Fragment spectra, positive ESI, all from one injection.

MsmsSpectrum(spectrum_id="S1", precursor_mz=118.0857, charge="1+", mzs=np.array([83.0487,100.0755,101.0234,101.0593,102.0639,118.0856]), intensities=np.array([2,16,1,30,1,100]), ion=["C5H7O+ (loss of H2O + NH3)","C5H10NO+ (loss of H2O)","","C5H9O2+ (loss of NH3)","","precursor"])
Call: Composition C5H12NO2+; not identified further. (p = 1.00). Eluted at 19 s.

MsmsSpectrum(spectrum_id="S2", precursor_mz=166.0856, charge="1+", mzs=np.array([84.0438,84.9593,100.9716,118.9414,120.0801,120.9773,121.0846,126.9701,131.0494,139.0185,143.9956,149.0587,150.0600,152.0107,153.9838,163.0125,166.0845]), intensities=np.array([4,12,4,5,100,4,10,4,11,6,4,4,6,5,9,4,78]), ion=["C4H6NO+ (loss of C5H6O)","","","","C8H10N+ (loss of CH2O2)","","","","C9H7O+ (loss of H2O + NH3)","","","","","","","","precursor"])
Call: Ion C9H12NO2+, likely [M+H]+ of C9H11NO2; structure open. (p = 0.94). Eluted at 52 s.
Possible structures (probability): Phenylalanine, NC(Cc1ccccc1)C(=O)O as [M+H]+ 29% | Cinnamic acid, O=C(O)C=Cc1ccccc1 as [M+NH4]+ 14% | not listed 57%

MsmsSpectrum(spectrum_id="S3", precursor_mz=208.0599, charge="1+", mzs=np.array([116.0498,134.0598,144.0440,162.0545,163.0564,190.0490,208.0599]), intensities=np.array([3,4,2,100,5,32,43]), ion=["","","","C9H8NO2+ (loss of CH2O2)","","C10H8NO3+ (loss of H2O)","precursor"])
Call: Composition C10H10NO4+; not identified further. (p = 1.00). Eluted at 122 s.

MsmsSpectrum(spectrum_id="S4", precursor_mz=231.1122, charge="1+", mzs=np.array([86.0889,98.1062,105.0646,120.0831,130.0639,132.1031,135.1142,138.1260,141.0718,143.0679,158.0953,160.1075,164.0648,168.0803,174.1447,177.0543,180.0716,182.1199,188.0689,189.0410,198.1411,209.1346,214.0858,215.0907,216.0929,220.0599,222.1066,231.1122]), intensities=np.array([6,8,8,7,18,7,8,8,8,7,73,13,9,20,9,9,8,13,17,9,10,7,40,15,8,7,10,100]), ion=["","","C3H9N2O2+ (loss of C10H6)","","C9H8N+ (loss of C4H7NO2)","","","","","","C11H12N+ (loss of C2H3NO2)","","","C12H10N+ (loss of CH5NO2)","","","","","","","","","C13H12NO2+ (loss of NH3)","","","","","precursor"])
Call: Composition C13H15N2O2+; not identified further. (p = 1.00). Eluted at 129 s.
Possible structures for C13H14N2O2 [M+H]+ (probability): Tetrahydroharman-3-carboxylic acid, CC1NC(C(=O)O)Cc2c1[nH]c1ccccc21 43% | not listed 57%

MsmsSpectrum(spectrum_id="S5", precursor_mz=192.0649, charge="1+", mzs=np.array([128.0488,132.0431,146.0593,147.0629,174.0550,175.0580,192.0648]), intensities=np.array([7,3,100,7,39,3,42]), ion=["C9H6N+ (loss of CH2O2 + H2O)","","C9H8NO+ (loss of CH2O2)","","C10H8NO2+ (loss of H2O)","","precursor"])
Call: Composition C10H10NO3+; not identified further. (p = 1.00). Eluted at 144 s.

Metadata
Organism or sample type: Mus musculus
Mass spectrometer: maXis
Health: autism spectrum disorder model
Study: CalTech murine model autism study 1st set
